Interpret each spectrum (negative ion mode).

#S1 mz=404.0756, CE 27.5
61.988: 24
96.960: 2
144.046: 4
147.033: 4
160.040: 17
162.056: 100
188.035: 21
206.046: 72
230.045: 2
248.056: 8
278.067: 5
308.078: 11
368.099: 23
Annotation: The ion is C16H19ClNO9-. Confidence 0.97.
Peak assignments: 368.099 C16H18NO9- loss of HCl | 308.078 C14H14NO7- loss of C2H5ClO2 | 278.067 C13H12NO6- | 248.056 C12H10NO5- | 206.046 C10H8NO4- | 188.035 C10H6NO3- | 162.056 C9H8NO2- | 160.040 C9H6NO2- | 144.046 C9H6NO-

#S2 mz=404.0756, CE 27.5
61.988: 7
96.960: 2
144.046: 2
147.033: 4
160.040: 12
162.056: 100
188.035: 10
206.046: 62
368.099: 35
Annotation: C16H19ClNO9-; most likely C16H19NO9 as [M+Cl]-. No structure assigned. Confidence 0.97.
Peak assignments: 368.099 C16H18NO9- loss of HCl | 206.046 C10H8NO4- | 188.035 C10H6NO3- | 162.056 C9H8NO2- | 160.040 C9H6NO2-

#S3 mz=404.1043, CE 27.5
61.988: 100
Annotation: Tentative composition C12H22NO14-. Confidence 0.52.

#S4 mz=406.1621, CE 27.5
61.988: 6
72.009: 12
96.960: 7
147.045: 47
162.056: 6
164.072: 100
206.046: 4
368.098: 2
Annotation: No confident match or formula.

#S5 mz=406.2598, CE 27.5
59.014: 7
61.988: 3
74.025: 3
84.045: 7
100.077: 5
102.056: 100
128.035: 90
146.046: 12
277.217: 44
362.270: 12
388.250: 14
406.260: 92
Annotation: The ion is C23H36NO5-. Likely class: Carboxylic acids and derivatives. Confidence 1.00.
Peak assignments: 406.260 precursor | 362.270 C22H36NO3- loss of CO2 | 277.217 C18H29O2- | 146.046 C5H8NO4- | 128.035 C5H6NO3- | 102.056 C4H8NO2- | 100.077 C5H10NO- | 84.045 C4H6NO- | 59.014 C2H3O2-

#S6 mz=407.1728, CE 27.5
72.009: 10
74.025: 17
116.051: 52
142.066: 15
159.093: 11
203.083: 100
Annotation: The ion is C22H23N4O4-. Likely class: Carboxylic acids and derivatives. Confidence 0.99.
Peak assignments: 203.083 C11H11N2O2- | 159.093 C10H11N2- | 142.066 C10H8N- | 116.051 C8H6N- | 74.025 C2H4NO2- | 72.009 C2H2NO2-

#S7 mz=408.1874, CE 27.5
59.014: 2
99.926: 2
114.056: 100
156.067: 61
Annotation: The ion is best explained as C17H30NO10-.
Peak assignments: 156.067 C7H10NO3- | 114.056 C5H8NO2-

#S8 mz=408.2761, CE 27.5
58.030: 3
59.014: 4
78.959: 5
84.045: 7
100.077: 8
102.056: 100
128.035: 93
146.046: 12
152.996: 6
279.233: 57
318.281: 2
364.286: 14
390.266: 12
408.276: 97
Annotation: The ion is C23H38NO5-. Confidence 1.00.
Peak assignments: 408.276 precursor | 390.266 C23H36NO4- loss of H2O | 364.286 C22H38NO3- loss of CO2 | 279.233 C18H31O2- | 146.046 C5H8NO4- | 128.035 C5H6NO3- | 102.056 C4H8NO2- | 100.077 C5H10NO- | 84.045 C4H6NO- | 59.014 C2H3O2-

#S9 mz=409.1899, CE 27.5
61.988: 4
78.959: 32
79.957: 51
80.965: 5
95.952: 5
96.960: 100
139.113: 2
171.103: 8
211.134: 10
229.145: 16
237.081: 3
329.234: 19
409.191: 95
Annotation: C18H33O8S-; most likely C18H34O8S as [M-H]-. No structure assigned. Confidence 0.96.
Peak assignments: 409.191 precursor | 329.234 C18H33O5- loss of SO3 | 229.145 C12H21O4- | 211.134 C12H19O3- | 171.103 C9H15O3- | 96.960 HO4S-
Structure candidates for C18H34O8S [M-H]-, most likely first: CCCCCC(O)C(C=CC(O)CCCCCCCC(=O)O)OS(=O)(=O)O (in silico), p=9% | CCCCCC(OS(=O)(=O)O)C(O)C=CC(O)CCCCCCCC(=O)O (in silico), p=5% | CCCCCC(O)C=CC(O)C(CCCCCCCC(=O)O)OS(=O)(=O)O (in silico), p=5% | none of these, p=81%

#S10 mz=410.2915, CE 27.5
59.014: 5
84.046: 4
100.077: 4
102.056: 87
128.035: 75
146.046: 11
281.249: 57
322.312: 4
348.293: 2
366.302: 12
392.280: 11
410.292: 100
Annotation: The ion is C23H40NO5-. Confidence 1.00.
Peak assignments: 410.292 precursor | 392.280 C23H38NO4- loss of H2O | 322.312 C21H40NO- loss of C2O4 | 281.249 C18H33O2- | 146.046 C5H8NO4- | 128.035 C5H6NO3- | 102.056 C4H8NO2- | 100.077 C5H10NO- | 84.046 C4H6NO- | 59.014 C2H3O2-

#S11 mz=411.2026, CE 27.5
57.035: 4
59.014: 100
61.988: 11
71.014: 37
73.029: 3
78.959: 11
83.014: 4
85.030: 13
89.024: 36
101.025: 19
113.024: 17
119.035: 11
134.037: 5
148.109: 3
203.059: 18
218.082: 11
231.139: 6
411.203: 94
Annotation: The ion is C21H31O8-. Confidence 1.00.
Peak assignments: 411.203 precursor | 231.139 C15H19O2- | 119.035 C4H7O4- | 113.024 C5H5O3- | 101.025 C4H5O3- | 89.024 C3H5O3- | 85.030 C4H5O2- | 71.014 C3H3O2- | 59.014 C2H3O2-

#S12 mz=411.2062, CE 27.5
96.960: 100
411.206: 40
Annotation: The ion is C18H35O8S-. Confidence 0.94.
Peak assignments: 411.206 precursor | 96.960 HO4S-

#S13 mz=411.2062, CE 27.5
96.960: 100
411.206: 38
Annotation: The ion is C18H35O8S-. Confidence 0.94.
Peak assignments: 411.206 precursor | 96.960 HO4S-

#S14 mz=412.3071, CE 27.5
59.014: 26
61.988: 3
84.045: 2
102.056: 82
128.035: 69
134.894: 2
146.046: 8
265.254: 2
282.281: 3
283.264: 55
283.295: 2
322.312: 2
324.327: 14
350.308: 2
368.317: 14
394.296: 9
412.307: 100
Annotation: The ion is C23H42NO5-. Confidence 1.00.
Peak assignments: 412.307 precursor | 394.296 C23H40NO4- loss of H2O | 368.317 C22H42NO3- loss of CO2 | 324.327 C21H42NO- loss of C2O4 | 283.264 C18H35O2- | 146.046 C5H8NO4- | 128.035 C5H6NO3- | 102.056 C4H8NO2- | 59.014 C2H3O2-

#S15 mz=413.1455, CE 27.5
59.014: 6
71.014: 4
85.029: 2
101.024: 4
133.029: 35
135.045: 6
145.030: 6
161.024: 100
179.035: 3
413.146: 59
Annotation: C19H25O10-; most likely C19H26O10 as [M-H]-. No structure assigned. Confidence 0.99.
Peak assignments: 413.146 precursor | 161.024 C9H5O3- | 145.030 C9H5O2- | 135.045 C8H7O2- | 133.029 C8H5O2- | 71.014 C3H3O2- | 59.014 C2H3O2-
Structure candidates for C19H26O10 [M-H]-, most likely first: CC(CCO)OC1OC(COC(=O)C=Cc2ccc(O)c(O)c2)C(O)C(O)C1O (in silico), p=6% | CC(O)C(C)OC1OC(COC(=O)C=Cc2ccc(O)c(O)c2)C(O)C(O)C1O (in silico), p=5% | none of these, p=89%

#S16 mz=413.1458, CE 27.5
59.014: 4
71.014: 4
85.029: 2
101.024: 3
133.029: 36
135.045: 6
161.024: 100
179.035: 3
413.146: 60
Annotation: C19H25O10-; most likely C19H26O10 as [M-H]-. No structure assigned. Confidence 1.00.
Peak assignments: 413.146 precursor | 161.024 C9H5O3- | 135.045 C8H7O2- | 133.029 C8H5O2- | 59.014 C2H3O2-
Structure candidates for C19H26O10 [M-H]-, most likely first: CC(CCO)OC1OC(COC(=O)C=Cc2ccc(O)c(O)c2)C(O)C(O)C1O (in silico), p=6% | CC(O)C(C)OC1OC(COC(=O)C=Cc2ccc(O)c(O)c2)C(O)C(O)C1O (in silico), p=5% | none of these, p=89%

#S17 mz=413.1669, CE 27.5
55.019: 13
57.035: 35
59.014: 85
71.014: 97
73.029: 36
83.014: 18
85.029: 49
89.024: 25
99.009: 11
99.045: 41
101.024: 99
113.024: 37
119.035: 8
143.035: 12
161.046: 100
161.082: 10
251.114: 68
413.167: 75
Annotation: The ion is C16H29O12-. Confidence 1.00.
Peak assignments: 413.167 precursor | 251.114 C10H19O7- | 161.082 C7H13O4- | 161.046 C6H9O5- | 143.035 C6H7O4- | 119.035 C4H7O4- | 113.024 C5H5O3- | 101.024 C4H5O3- | 99.045 C5H7O2- | 99.009 C4H3O3- | 89.024 C3H5O3- | 85.029 C4H5O2- | 83.014 C4H3O2- | 73.029 C3H5O2- | 71.014 C3H3O2- | 59.014 C2H3O2- | 57.035 C3H5O- | 55.019 C3H3O-

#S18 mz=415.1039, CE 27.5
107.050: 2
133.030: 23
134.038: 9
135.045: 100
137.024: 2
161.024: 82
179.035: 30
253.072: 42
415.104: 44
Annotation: The ion is C21H19O9-. Confidence 1.00.
Peak assignments: 415.104 precursor | 253.072 C12H13O6- | 179.035 C9H7O4- | 161.024 C9H5O3- | 135.045 C8H7O2- | 133.030 C8H5O2-

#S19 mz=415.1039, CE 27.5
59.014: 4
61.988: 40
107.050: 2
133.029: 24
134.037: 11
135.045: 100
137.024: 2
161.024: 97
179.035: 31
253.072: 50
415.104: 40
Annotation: The ion is C21H19O9-. Confidence 1.00.
Peak assignments: 415.104 precursor | 253.072 C12H13O6- | 179.035 C9H7O4- | 161.024 C9H5O3- | 135.045 C8H7O2- | 134.037 C8H6O2-• | 133.029 C8H5O2- | 59.014 C2H3O2-

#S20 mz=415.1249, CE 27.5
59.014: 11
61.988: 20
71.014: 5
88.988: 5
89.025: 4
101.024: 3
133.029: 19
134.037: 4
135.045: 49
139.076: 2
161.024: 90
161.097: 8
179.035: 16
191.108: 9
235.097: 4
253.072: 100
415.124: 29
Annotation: The ion is C18H23O11-. Confidence 1.00.
Peak assignments: 415.124 precursor | 253.072 C12H13O6- | 235.097 C13H15O4- | 191.108 C12H15O2- | 179.035 C9H7O4- | 161.097 C11H13O- | 161.024 C9H5O3- | 135.045 C8H7O2- | 133.029 C8H5O2- | 89.025 C3H5O3- | 88.988 C2HO4- | 71.014 C3H3O2- | 59.014 C2H3O2-

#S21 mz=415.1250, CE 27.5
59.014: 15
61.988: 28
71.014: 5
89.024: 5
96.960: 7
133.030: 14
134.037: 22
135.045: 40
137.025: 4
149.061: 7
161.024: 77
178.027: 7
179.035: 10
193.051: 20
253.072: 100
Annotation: The ion is C18H23O11-. Confidence 1.00.
Peak assignments: 253.072 C12H13O6- | 193.051 C10H9O4- | 179.035 C9H7O4- | 161.024 C9H5O3- | 149.061 C9H9O2- | 137.025 C7H5O3- | 135.045 C8H7O2- | 134.037 C8H6O2-• | 133.030 C8H5O2- | 89.024 C3H5O3- | 71.014 C3H3O2- | 59.014 C2H3O2-

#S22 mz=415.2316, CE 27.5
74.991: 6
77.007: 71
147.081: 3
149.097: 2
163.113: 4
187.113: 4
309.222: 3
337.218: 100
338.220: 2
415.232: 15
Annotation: The ion is C25H35O3S-. Confidence 0.92.
Peak assignments: 415.232 precursor | 337.218 C23H29O2- loss of C2H6OS | 77.007 C2H5OS- | 74.991 C2H3OS-

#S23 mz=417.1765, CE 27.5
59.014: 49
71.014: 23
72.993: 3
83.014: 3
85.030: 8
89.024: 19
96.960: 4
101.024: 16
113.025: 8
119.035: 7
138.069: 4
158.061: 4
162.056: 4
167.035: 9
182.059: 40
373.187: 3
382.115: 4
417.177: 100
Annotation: Level 4: C19H29O10-.
Peak assignments: 417.177 precursor | 373.187 C18H29O8- loss of CO2 | 182.059 C9H10O4-• | 167.035 C8H7O4- | 119.035 C4H7O4- | 113.025 C5H5O3- | 101.024 C4H5O3- | 89.024 C3H5O3- | 85.030 C4H5O2- | 83.014 C4H3O2- | 72.993 C2HO3- | 71.014 C3H3O2- | 59.014 C2H3O2-

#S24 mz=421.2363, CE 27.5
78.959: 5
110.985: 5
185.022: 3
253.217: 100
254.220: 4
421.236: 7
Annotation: C20H38O7P-; most likely C20H39O7P as [M-H]-. No structure assigned. Confidence 0.97.
Peak assignments: 421.236 precursor | 253.217 C16H29O2- | 110.985 CH4O4P- | 78.959 O3P-
Structure candidates for C20H39O7P [M-H]-, most likely first: CCCCCCC=CCCCCCCCC(=O)OCC(O)COP(=O)(O)OC (in silico), p=17% | CCCCCCC=CCCCCCCCC(=O)OC(CO)COP(=O)(O)OC (in silico), p=4% | none of these, p=79%

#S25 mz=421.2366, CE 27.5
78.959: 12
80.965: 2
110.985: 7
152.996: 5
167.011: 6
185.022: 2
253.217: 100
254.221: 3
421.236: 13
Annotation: C20H38O7P-; most likely C20H39O7P as [M-H]-. No structure assigned. Confidence 0.97.
Peak assignments: 421.236 precursor | 253.217 C16H29O2- | 167.011 C4H8O5P- | 152.996 C3H6O5P- | 110.985 CH4O4P- | 78.959 O3P-
Structure candidates for C20H39O7P [M-H]-, most likely first: CCCCCCC=CCCCCCCCC(=O)OCC(O)COP(=O)(O)OC (in silico), p=17% | CCCCCCC=CCCCCCCCC(=O)OC(CO)COP(=O)(O)OC (in silico), p=4% | none of these, p=79%

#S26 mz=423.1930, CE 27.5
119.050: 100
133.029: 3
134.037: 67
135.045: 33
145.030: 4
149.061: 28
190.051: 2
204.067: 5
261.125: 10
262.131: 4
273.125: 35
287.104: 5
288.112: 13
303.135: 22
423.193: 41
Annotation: The ion is C24H27N2O5-. Confidence 1.00.
Peak assignments: 423.193 precursor | 303.135 C16H19N2O4- | 288.112 C15H16N2O4-• | 287.104 C15H15N2O4- | 273.125 C15H17N2O3- | 261.125 C14H17N2O3- | 204.067 C11H10NO3- | 149.061 C9H9O2- | 135.045 C8H7O2- | 134.037 C8H6O2-• | 119.050 C8H7O-

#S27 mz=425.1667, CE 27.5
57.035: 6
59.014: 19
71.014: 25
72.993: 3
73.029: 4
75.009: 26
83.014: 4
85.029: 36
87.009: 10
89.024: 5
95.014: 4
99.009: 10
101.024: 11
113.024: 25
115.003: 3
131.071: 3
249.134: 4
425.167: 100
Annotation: C17H29O12-; most likely C17H30O12 as [M-H]-. No structure assigned. Confidence 0.88.
Peak assignments: 425.167 precursor | 249.134 C11H21O6- | 131.071 C6H11O3- | 115.003 C4H3O4- | 113.024 C5H5O3- | 101.024 C4H5O3- | 99.009 C4H3O3- | 95.014 C5H3O2- | 89.024 C3H5O3- | 87.009 C3H3O3- | 85.029 C4H5O2- | 83.014 C4H3O2- | 75.009 C2H3O3- | 73.029 C3H5O2- | 72.993 C2HO3- | 71.014 C3H3O2- | 59.014 C2H3O2- | 57.035 C3H5O-

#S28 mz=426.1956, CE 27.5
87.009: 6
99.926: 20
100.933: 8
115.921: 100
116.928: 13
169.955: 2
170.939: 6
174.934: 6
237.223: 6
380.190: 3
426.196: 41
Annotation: No annotation.

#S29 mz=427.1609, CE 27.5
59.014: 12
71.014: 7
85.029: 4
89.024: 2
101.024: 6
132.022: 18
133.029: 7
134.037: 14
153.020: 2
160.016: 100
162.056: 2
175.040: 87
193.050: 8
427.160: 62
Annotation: C20H27O10-; most likely C20H28O10 as [M-H]-. No structure assigned. Confidence 0.99.
Peak assignments: 427.160 precursor | 193.050 C10H9O4- | 175.040 C10H7O3- | 134.037 C8H6O2-• | 133.029 C8H5O2- | 101.024 C4H5O3- | 85.029 C4H5O2- | 71.014 C3H3O2- | 59.014 C2H3O2-

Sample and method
Species named by the depositors: Zea mays
Mass spectrometer: Q Exactive
Dataset: Reference metabolome of Zea mays, several tissues, redundant spectra removed
